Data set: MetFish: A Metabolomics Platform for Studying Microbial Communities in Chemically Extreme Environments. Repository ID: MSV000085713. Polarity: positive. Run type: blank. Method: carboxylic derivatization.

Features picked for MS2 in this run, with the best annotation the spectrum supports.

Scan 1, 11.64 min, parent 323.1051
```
69.0704 62 [C5H9+]
84.0812 999 [C5H10N+]
85.0890 49
86.0968 300 [C5H12N+]
159.0439 82 [C10H7O2+ loss of C5H12N2O2S]
175.0388 31
185.0342 33
220.9900 892
221.9928 34
223.0058 60 [C10H7O4S+ loss of C5H12N2]
242.1171 35
250.0164 115 [C11H8NO4S+ loss of C4H11N]
306.0785 167 [C15H16NO4S+ loss of NH3]
323.1053 159 [C15H19N2O4S+ (precursor)]
```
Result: Best ion formula, uncertain: C15H19N2O4S+.

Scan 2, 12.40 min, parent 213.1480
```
95.0859 275 [C7H11+ loss of C5H10O3]
97.0651 732 [C6H9O+ loss of C6H12O2]
107.0856 89 [C8H11+ loss of C4H10O3]
109.1013 238 [C8H13+ loss of C4H8O3]
111.0805 93 [C7H11O+ loss of C5H10O2]
115.0754 999 [C6H11O2+ loss of C6H10O]
119.0855 83 [C9H11+ loss of C3H10O3]
121.1012 233 [C9H13+ loss of C3H8O3]
135.1167 130 [C10H15+ loss of C2H6O3]
137.0958 235 [C9H13O+ loss of C3H8O2]
139.1116 85 [C9H15O+ loss of C3H6O2]
155.1064 610 [C9H15O2+ loss of C3H6O]
159.1165 140 [C12H15+ loss of 3 H2O]
177.1270 58 [C12H17O+ loss of 2 H2O]
```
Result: Ion formula C12H21O3+; adduct and structure open.

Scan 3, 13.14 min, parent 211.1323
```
107.0856 143 [C8H11+ loss of C4H8O3]
109.1012 94 [C8H13+ loss of C4H6O3]
113.0598 870 [C6H9O2+ loss of C6H10O]
115.0754 91 [C6H11O2+ loss of C6H8O]
119.0855 173 [C9H11+ loss of C3H8O3]
121.1013 99 [C9H13+ loss of C3H6O3]
123.0805 164 [C8H11O+ loss of C4H8O2]
123.1168 147 [C9H15+ loss of C3H4O3]
147.1167 250 [C11H15+ loss of CH2O2 + H2O]
151.1115 999 [C10H15O+ loss of C2H4O2]
165.1272 110 [C11H17O+ loss of CH2O2]
175.1114 138 [C12H15O+ loss of 2 H2O]
183.9884 91
193.1220 152 [C12H17O2+ loss of H2O]
```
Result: Ion formula C12H19O3+; adduct and structure open.

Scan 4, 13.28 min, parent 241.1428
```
85.0652 26
111.0806 263 [C7H11O+ loss of C6H10O3]
113.0598 999 [C6H9O2+ loss of C7H12O2]
114.0630 36
119.0854 33
121.1012 95 [C9H13+ loss of C4H8O4]
122.0236 25
123.0805 37
159.1163 41 [C12H15+ loss of CH6O4]
167.9935 48
177.1271 135 [C12H17O+ loss of CH2O2 + H2O]
195.1379 61 [C12H19O2+ loss of CH2O2]
205.1220 64 [C13H17O2+ loss of 2 H2O]
223.1324 124 [C13H19O3+ loss of H2O]
```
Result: Likely formula C13H20O4 ([M+H]+, ion C13H21O4+).

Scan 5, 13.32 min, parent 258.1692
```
95.0857 22
109.1014 24
111.0806 472 [C7H11O+ loss of C6H13NO3]
113.0598 999 [C6H9O2+ loss of C7H15NO2]
114.0632 24
121.1010 44 [C9H13+ loss of C4H11NO4]
123.0803 49 [C8H11O+ loss of C5H13NO3]
177.1272 93 [C12H17O+ loss of CH7NO3]
195.1378 121 [C12H19O2+ loss of CH5NO2]
205.1220 99 [C13H17O2+ loss of 2 H2O + NH3]
223.1325 378 [C13H19O3+ loss of H2O + NH3]
241.1430 118 [C13H21O4+ loss of NH3]
```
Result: Ion formula C13H24NO4+; adduct and structure open.

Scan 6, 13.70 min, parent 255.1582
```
95.0859 148 [C7H11+ loss of C7H12O4]
97.0651 195 [C6H9O+ loss of C8H14O3]
109.1013 154 [C8H13+ loss of C6H10O4]
113.0598 208 [C6H9O2+ loss of C8H14O2]
120.0557 548
121.1012 230 [C9H13+ loss of C5H10O4]
123.0804 523 [C8H11O+ loss of C6H12O3]
136.0504 909
137.0959 720 [C9H13O+ loss of C5H10O3]
139.0751 236 [C8H11O2+ loss of C6H12O2]
159.1166 340 [C12H15+ loss of C2H8O4]
167.9934 233
177.1273 179 [C12H17O+ loss of C2H6O3]
179.1064 999 [C11H15O2+ loss of C3H8O2]
```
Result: Likely formula C14H22O4 ([M+H]+, ion C14H23O4+).

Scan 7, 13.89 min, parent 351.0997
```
69.0705 375 [C5H9+]
84.0812 859 [C5H10N+]
86.0968 999 [C5H12N+]
112.0758 713 [C6H10NO+]
114.0914 677 [C6H12NO+]
204.0111 252 [C10H6NO2S+ loss of C6H13NO3]
204.9952 268
220.9900 763
250.0164 362 [C11H8NO4S+ loss of C5H11NO]
259.1434 254 [C15H19N2O2+ loss of CO3S]
287.1385 421 [C16H19N2O3+ loss of O2S]
315.0791 419 [C16H15N2O3S+ loss of 2 H2O]
323.1055 216 [C15H19N2O4S+ loss of CO]
333.0892 217 [C16H17N2O4S+ loss of H2O]
```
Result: Likely formula C16H18N2O5S ([M+H]+, ion C16H19N2O5S+). Likely class: Naphthalenes.

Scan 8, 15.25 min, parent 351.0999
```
69.0704 283 [C5H9+]
84.0812 501 [C5H10N+]
86.0968 695 [C5H12N+]
112.0758 362 [C6H10NO+]
114.0914 546 [C6H12NO+]
191.0573 117 [C10H9NO3+•]
204.9954 155
220.9899 999
250.0163 150 [C11H8NO4S+ loss of C5H11NO]
259.1433 141 [C15H19N2O2+ loss of CO3S]
287.1389 193 [C16H19N2O3+ loss of O2S]
315.0792 212 [C16H15N2O3S+ loss of 2 H2O]
323.1048 101 [C15H19N2O4S+ loss of CO]
333.0894 119 [C16H17N2O4S+ loss of H2O]
```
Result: Likely formula C16H18N2O5S ([M+H]+, ion C16H19N2O5S+).

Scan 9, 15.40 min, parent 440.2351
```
72.0449 12
84.0812 47 [C5H10N+]
122.0965 130 [C8H12N+]
131.0488 12
146.0963 21 [C10H12N+]
160.0753 10
170.0961 407 [C12H12N+]
171.1000 26
174.0910 149 [C11H12NO+]
186.0910 40 [C12H12NO+]
202.0860 34 [C12H12NO2+]
234.0578 90 [C12H12NO2S+]
319.1473 44 [C17H23N2O2S+ loss of C8H11N]
440.2361 999 [C25H34N3O2S+ (precursor)]
```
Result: Likely formula C25H33N3O2S ([M+H]+, ion C25H34N3O2S+).

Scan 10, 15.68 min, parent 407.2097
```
84.0812 65 [C5H10N+]
86.0968 146 [C5H12N+]
169.0884 60
170.0961 999 [C12H12N+]
171.1027 76
174.0910 364 [C11H12NO+]
186.0908 67 [C12H12NO+]
202.0860 85 [C12H12NO2+]
234.0580 359 [C12H12NO2S+ loss of C8H19N3O]
319.1472 148 [C17H23N2O2S+ loss of C3H8N2O]
336.1733 830 [C17H26N3O2S+ loss of C3H5NO]
337.1766 92
362.1526 697 [C18H24N3O3S+ loss of C2H7N]
363.1563 56
```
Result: Likely formula C20H30N4O3S ([M+H]+, ion C20H31N4O3S+).
Candidates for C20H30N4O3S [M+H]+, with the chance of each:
- 21% CCNC(=O)NCCCCCNS(=O)(=O)c1cccc2c(N(C)C)cccc12 (in silico)
- 79% something else

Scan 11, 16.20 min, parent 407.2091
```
84.0811 129 [C5H10N+]
86.0968 180 [C5H12N+]
169.0883 63
170.0961 999 [C12H12N+]
171.1018 71
174.0911 360 [C11H12NO+]
186.0911 212 [C12H12NO+]
202.0860 103 [C12H12NO2+]
234.0580 328 [C12H12NO2S+ loss of C8H19N3O]
319.1468 132 [C17H23N2O2S+ loss of C3H8N2O]
336.1733 719 [C17H26N3O2S+ loss of C3H5NO]
337.1758 67
362.1525 595 [C18H24N3O3S+ loss of C2H7N]
363.1554 68
```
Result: Likely formula C20H30N4O3S ([M+H]+, ion C20H31N4O3S+).
Candidates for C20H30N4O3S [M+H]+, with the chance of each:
- 21% CCNC(=O)NCCCCCNS(=O)(=O)c1cccc2c(N(C)C)cccc12 (in silico)
- 79% something else

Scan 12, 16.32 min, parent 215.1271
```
55.0549 79 [C4H7+ loss of C7H12O4]
69.0704 540 [C5H9+ loss of C6H10O4]
83.0496 133 [C5H7O+ loss of C6H12O3]
101.0600 696 [C5H9O2+ loss of C6H10O2]
111.0441 999 [C6H7O2+ loss of C5H12O2]
112.0474 23
129.0546 503 [C6H9O3+ loss of C5H10O]
147.0650 57 [C6H11O4+ loss of C5H8]
151.1477 26
169.1227 25
179.1068 38
197.1165 32
215.1274 218 [C11H19O4+ (precursor)]
```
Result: Likely formula C11H18O4 ([M+H]+, ion C11H19O4+).
Candidates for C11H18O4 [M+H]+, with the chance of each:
- 9% 3,3-dimethyl-1,5-dioxacycloundecane-6,11-dione, CC1(C)COC(=O)CCCCC(=O)OC1
- 9% 1,7-dioxacyclotridecane-8,13-dione, O=C1CCCCC(=O)OCCCCCO1
- 82% something else

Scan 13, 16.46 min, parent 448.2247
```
84.0812 417 [C5H10N+]
113.0599 188 [C6H9O2+]
169.0884 102 [C12H11N+•]
170.0961 999 [C12H12N+]
171.1039 213 [C12H13N+•]
172.1123 97 [C12H14N+]
174.0911 331 [C11H12NO+]
186.0909 129 [C12H12NO+]
195.1489 250 [C11H19N2O+]
196.1562 111
234.0581 257 [C12H12NO2S+]
336.1732 233 [C17H26N3O2S+ loss of C6H8O2]
430.2153 985 [C23H32N3O3S+ loss of H2O]
431.2192 100
```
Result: Likely formula C23H33N3O4S ([M+H]+, ion C23H34N3O4S+).
Candidates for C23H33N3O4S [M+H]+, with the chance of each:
- 21% CC(=O)CCCC(=O)NCCCCCNS(=O)(=O)c1cccc2c(N(C)C)cccc12 (in silico)
- 79% something else

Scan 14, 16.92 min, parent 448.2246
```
84.0812 370 [C5H10N+]
86.0968 138 [C5H12N+]
113.0598 485 [C6H9O2+]
168.0803 112
169.0884 249 [C12H11N+•]
170.0961 999 [C12H12N+]
171.1037 251 [C12H13N+•]
174.0910 338 [C11H12NO+]
186.0910 156 [C12H12NO+]
195.1489 160 [C11H19N2O+]
234.0577 249 [C12H12NO2S+]
319.1471 130 [C17H23N2O2S+ loss of C6H11NO2]
336.1733 531 [C17H26N3O2S+ loss of C6H8O2]
430.2147 761 [C23H32N3O3S+ loss of H2O]
```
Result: Likely formula C23H33N3O4S ([M+H]+, ion C23H34N3O4S+).
Candidates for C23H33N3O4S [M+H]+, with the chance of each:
- 21% CC(=O)CCCC(=O)NCCCCCNS(=O)(=O)c1cccc2c(N(C)C)cccc12 (in silico)
- 79% something else

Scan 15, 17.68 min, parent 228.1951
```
67.0548 197 [C5H7+ loss of C8H19NO2]
69.0705 255 [C5H9+ loss of C8H17NO2]
81.0703 370 [C6H9+ loss of C7H17NO2]
83.0860 547 [C6H11+ loss of C7H15NO2]
93.0702 120 [C7H9+ loss of C6H17NO2]
95.0859 999 [C7H11+ loss of C6H15NO2]
97.0651 117 [C6H9O+ loss of C7H17NO]
97.1016 273 [C7H13+ loss of C6H13NO2]
109.1013 671 [C8H13+ loss of C5H13NO2]
119.0856 162 [C9H11+ loss of C4H15NO2]
133.1012 220 [C10H13+ loss of C3H13NO2]
175.1479 670 [C13H19+ loss of 2 H2O + NH3]
193.1586 162 [C13H21O+ loss of H2O + NH3]
212.0649 117
```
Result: Ion formula C13H26NO2+; adduct and structure open.

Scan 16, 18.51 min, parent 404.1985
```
86.0968 999 [C5H12N+]
87.1000 22
146.0958 22
152.1068 23
169.0883 52
170.0961 393 [C12H12N+]
171.1039 138 [C12H13N+•]
172.1117 30
174.0911 157 [C11H12NO+]
186.0911 49 [C12H12NO+]
202.0859 34
234.0580 104 [C12H12NO2S+ loss of C9H18N2O]
404.1994 278 [C21H30N3O3S+ (precursor)]
```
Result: Likely formula C21H29N3O3S ([M+H]+, ion C21H30N3O3S+).
Candidates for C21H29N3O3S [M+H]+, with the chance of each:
- 15% CN(C)c1cccc2c(S(=O)(=O)NCCCCCNC(=O)C3CC3)cccc12 (in silico)
- 85% something else

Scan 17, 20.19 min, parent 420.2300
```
57.0705 42 [C4H9+]
84.0813 35
86.0968 373 [C5H12N+]
169.0880 34
170.0961 406 [C12H12N+]
171.1037 73
172.1116 32
174.0911 138 [C11H12NO+]
186.0905 34
234.0579 109 [C12H12NO2S+ loss of C10H22N2O]
319.1466 114 [C17H23N2O2S+ loss of C5H11NO]
336.1733 999 [C17H26N3O2S+ loss of C5H8O]
337.1766 87
420.2319 73 [C22H34N3O3S+ (precursor)]
```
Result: Likely formula C22H33N3O3S ([M+H]+, ion C22H34N3O3S+).
Candidates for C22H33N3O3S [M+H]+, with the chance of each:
- 20% CC(C)CC(=O)NCCCCCNS(=O)(=O)c1cccc2c(N(C)C)cccc12 (in silico)
- 80% something else

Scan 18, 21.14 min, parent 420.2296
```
57.0705 542 [C4H9+]
84.0811 42 [C5H10N+]
86.0968 983 [C5H12N+]
170.0961 869 [C12H12N+]
171.1037 149 [C12H13N+•]
172.1119 67 [C12H14N+]
174.0910 245 [C11H12NO+]
186.0909 65 [C12H12NO+]
202.0855 53 [C12H12NO2+]
234.0578 215 [C12H12NO2S+ loss of C10H22N2O]
319.1465 150 [C17H23N2O2S+ loss of C5H11NO]
336.1734 999 [C17H26N3O2S+ loss of C5H8O]
337.1768 79
420.2308 427 [C22H34N3O3S+ (precursor)]
```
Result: Likely formula C22H33N3O3S ([M+H]+, ion C22H34N3O3S+).
Candidates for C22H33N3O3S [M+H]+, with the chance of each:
- 20% CC(C)CC(=O)NCCCCCNS(=O)(=O)c1cccc2c(N(C)C)cccc12 (in silico)
- 80% something else

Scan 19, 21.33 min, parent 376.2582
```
57.0705 56 [C4H9+]
209.1279 51 [C11H17N2O2+ loss of C10H17NO]
218.1270 9
275.1761 20 [C16H23N2O2+ loss of C5H11NO]
292.2014 69 [C16H26N3O2+ loss of C5H8O]
293.1846 110 [C16H25N2O3+ loss of C5H9N]
294.1890 8
302.1855 183 [C17H24N3O2+ loss of C4H10O]
303.1889 20
358.2484 29 [C21H32N3O2+ loss of H2O]
376.2587 999 [C21H34N3O3+ (precursor)]
```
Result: Ion formula C21H34N3O3+; adduct and structure open.

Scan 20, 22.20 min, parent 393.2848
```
84.0812 23
86.0968 208 [C5H12N+]
87.1001 35
170.0960 123 [C12H12N+]
171.1001 55
174.0911 47 [C11H12NO+]
234.0585 27
336.1730 70
337.1760 72
376.2587 999 [C21H34N3O3+ loss of NH3]
377.2616 88
```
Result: Best ion formula, uncertain: C21H37N4O3+. Another ion of the same compound would help confirm this.

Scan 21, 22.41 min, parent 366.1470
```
86.0968 24 [C5H12N+]
157.0883 178 [C11H11N+•]
170.0960 178 [C12H12N+ loss of C5H12N2O4S]
171.1038 158 [C12H13N+•]
172.0753 175 [C11H10NO+ loss of C6H14N2O3S]
172.1058 19
174.0910 100 [C11H12NO+ loss of C6H12N2O3S]
186.0912 76 [C12H12NO+ loss of C5H12N2O3S]
203.0935 25 [C12H13NO2+•]
234.0578 36 [C12H12NO2S+ loss of C5H12N2O2]
263.0844 22 [C13H15N2O2S+ loss of C4H9NO2]
319.1461 49
351.1240 167 [C16H21N3O4S+•]
366.1473 999 [C17H24N3O4S+ (precursor)]
```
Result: Likely formula C17H23N3O4S ([M+H]+, ion C17H24N3O4S+). Likely class: Naphthalenes.

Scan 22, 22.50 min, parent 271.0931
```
57.0704 59
69.0705 140
83.0861 106
84.0812 62
87.0266 61
109.1011 69
123.1166 69
136.0504 999 [C6H6N3O+ loss of C6H5N3O]
142.0643 67
143.0728 189
157.0883 38
170.0957 112
171.1027 66
226.2157 36
```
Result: Ion formula C12H11N6O2+; adduct and structure open. Another ion of the same compound would help confirm this.

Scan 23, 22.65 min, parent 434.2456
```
71.0860 311 [C5H11+]
84.0811 51 [C5H10N+]
86.0968 565 [C5H12N+]
170.0961 736 [C12H12N+]
171.1029 97
172.1120 40
174.0910 193 [C11H12NO+]
186.0908 45 [C12H12NO+]
202.0858 45 [C12H12NO2+]
234.0578 177 [C12H12NO2S+]
319.1468 129 [C17H23N2O2S+ loss of C6H13NO]
336.1733 999 [C17H26N3O2S+ loss of C6H10O]
337.1767 89
434.2468 52 [C23H36N3O3S+ (precursor)]
```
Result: Likely formula C23H35N3O3S ([M+H]+, ion C23H36N3O3S+). Likely class: Naphthalenes.
Candidates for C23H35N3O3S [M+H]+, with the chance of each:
- 10% CC(C)C(C)C(=O)NCCCCCNS(=O)(=O)c1cccc2c(N(C)C)cccc12 (in silico)
- 3% CCCCCC(=O)NCCCCCNS(=O)(=O)c1cccc2c(N(C)C)cccc12 (in silico)
- 87% something else

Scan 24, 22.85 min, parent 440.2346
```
84.0811 89 [C5H10N+]
121.0886 139 [C8H11N+•]
122.0965 83 [C8H12N+]
134.0962 159 [C9H12N+]
170.0961 999 [C12H12N+]
174.0911 370 [C11H12NO+]
186.0911 82 [C12H12NO+]
189.1509 134 [C13H19N+•]
190.1588 164 [C13H20N+]
202.0860 79 [C12H12NO2+]
206.1774 325 [C13H22N2+•]
234.0578 183 [C12H12NO2S+]
319.1470 120 [C17H23N2O2S+ loss of C8H11N]
440.2358 374 [C25H34N3O2S+ (precursor)]
```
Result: Likely formula C25H33N3O2S ([M+H]+, ion C25H34N3O2S+).

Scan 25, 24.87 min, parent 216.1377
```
81.0702 40 [C6H9+ loss of C8H9NO]
91.0545 98 [C7H7+ loss of C7H11NO]
159.1165 211 [C12H15+ loss of C2H3NO]
169.1008 33
179.9934 32
186.1274 91 [C13H16N+ loss of CH2O]
187.1115 999 [C13H15O+ loss of CH3N]
188.1147 63
216.1379 516 [C14H18NO+ (precursor)]
```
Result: Ion formula C14H18NO+; adduct and structure open.

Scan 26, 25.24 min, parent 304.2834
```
56.0501 50 [C3H6N+]
57.0705 31 [C4H9+]
58.0657 53 [C3H8N+]
71.0860 27 [C5H11+]
74.0605 97 [C3H8NO+]
86.0604 22 [C4H8NO+]
88.0759 31 [C4H10NO+]
118.0864 40 [C5H12NO2+ loss of C12H26O]
122.0811 128 [C4H12NO3+ loss of C13H26]
220.9894 21
256.2629 496 [C16H34NO+ loss of CH4O2]
257.2662 56
286.2732 36 [C17H36NO2+ loss of H2O]
304.2839 999 [C17H38NO3+ (precursor)]
```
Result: Ion formula C17H38NO3+; adduct and structure open.

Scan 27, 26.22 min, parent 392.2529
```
57.0705 707 [C4H9+]
149.0231 89 [C8H5O3+]
170.0965 65 [C12H12N+]
174.0909 24
207.1125 268 [C11H15N2O2+ loss of C10H19NO2]
214.9856 24
224.1389 166 [C11H18N3O2+ loss of C10H16O2]
229.0013 46
290.1865 49 [C16H24N3O2+ loss of C5H10O2]
308.1963 999 [C16H26N3O3+ loss of C5H8O]
309.1991 72
374.2432 450 [C21H32N3O3+ loss of H2O]
375.2468 45
392.2519 43 [C21H34N3O4+ (precursor)]
```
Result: Likely formula C21H33N3O4 ([M+H]+, ion C21H34N3O4+).
Candidates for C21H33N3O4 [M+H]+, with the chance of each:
- 19% CC(C)(C)C(=O)Nc1cc(NC(=O)C(C)(C)C)c(O)c(NC(=O)C(C)(C)C)c1 (in silico)
- 81% something else

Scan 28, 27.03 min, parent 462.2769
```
57.0705 104 [C4H9+]
84.0812 38
86.0968 274 [C5H12N+]
109.1013 69 [C8H13+]
169.0883 27
170.0961 279 [C12H12N+]
171.1041 44
172.1134 50
174.0910 130 [C11H12NO+]
202.0858 30
234.0579 95 [C12H12NO2S+]
319.1466 103 [C17H23N2O2S+ loss of C8H17NO]
336.1733 999 [C17H26N3O2S+ loss of C8H14O]
337.1766 72
```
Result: Likely formula C25H39N3O3S ([M+H]+, ion C25H40N3O3S+).
Candidates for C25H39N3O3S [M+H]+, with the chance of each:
- 15% CCCCCCCC(=O)NCCCCCNS(=O)(=O)c1cccc2c(N(C)C)cccc12 (in silico)
- 85% something else

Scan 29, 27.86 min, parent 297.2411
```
69.0704 242 [C5H9+]
83.0860 145 [C6H11+]
95.0859 320 [C7H11+]
109.1013 999 [C8H13+ loss of C10H20O3]
121.1012 215 [C9H13+ loss of C9H20O3]
123.1168 280 [C9H15+ loss of C9H18O3]
135.1167 151 [C10H15+ loss of C8H18O3]
137.0959 450 [C9H13O+ loss of C9H20O2]
139.1116 187 [C9H15O+ loss of C9H18O2]
149.1323 484 [C11H17+ loss of C7H16O3]
203.1790 188 [C15H23+ loss of C3H10O3]
233.2260 146 [C17H29+ loss of CH2O2 + H2O]
261.2212 154 [C18H29O+ loss of 2 H2O]
279.2311 555 [C18H31O2+ loss of H2O]
```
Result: Ion formula C18H33O3+; adduct and structure open.

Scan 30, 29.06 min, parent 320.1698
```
57.0705 410 [C4H9+]
59.9909 217 [CH2NS+]
97.0651 110 [C6H9O+]
116.0529 999 [C5H10NS+]
157.0882 33
172.0746 36
172.1152 807 [C9H18NS+ loss of C6H12O2S]
173.1181 33
302.1624 47
```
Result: Likely formula C15H29NO2S2 ([M+H]+, ion C15H30NO2S2+).

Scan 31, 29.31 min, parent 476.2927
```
57.0706 173 [C4H9+]
71.0861 274 [C5H11+]
84.0813 36
86.0968 353 [C5H12N+]
170.0961 360 [C12H12N+]
171.1037 59
172.1118 37
174.0911 120 [C11H12NO+]
202.0860 30
234.0581 93 [C12H12NO2S+]
319.1471 102 [C17H23N2O2S+ loss of C9H19NO]
336.1735 999 [C17H26N3O2S+ loss of C9H16O]
337.1766 80
476.2934 73 [C26H42N3O3S+ (precursor)]
```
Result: Likely formula C26H41N3O3S ([M+H]+, ion C26H42N3O3S+).

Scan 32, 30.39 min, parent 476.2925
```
84.0812 33
86.0969 401 [C5H12N+]
146.0956 23
170.0961 420 [C12H12N+]
171.1037 82
172.1119 43 [C12H14N+]
174.0910 184 [C11H12NO+]
186.0916 23
202.0861 37
234.0579 131 [C12H12NO2S+]
319.1471 113 [C17H23N2O2S+ loss of C9H19NO]
336.1733 999 [C17H26N3O2S+ loss of C9H16O]
337.1766 85
476.2943 43 [C26H42N3O3S+ (precursor)]
```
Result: Likely formula C26H41N3O3S ([M+H]+, ion C26H42N3O3S+). Likely class: Naphthalenes.

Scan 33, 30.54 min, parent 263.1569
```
57.0705 20 [C4H9+]
59.9908 8 [CH2NS+]
116.0529 46 [C5H10NS+ loss of C10H13N]
151.0321 23 [C7H7N2S+ loss of C8H16]
172.1152 36 [C9H18NS+ loss of C6H5N]
173.1185 9
207.0947 160 [C11H15N2S+ loss of C4H8]
208.0977 13
263.1572 999 [C15H23N2S+ (precursor)]
```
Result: Best ion formula, uncertain: C15H23N2S+.
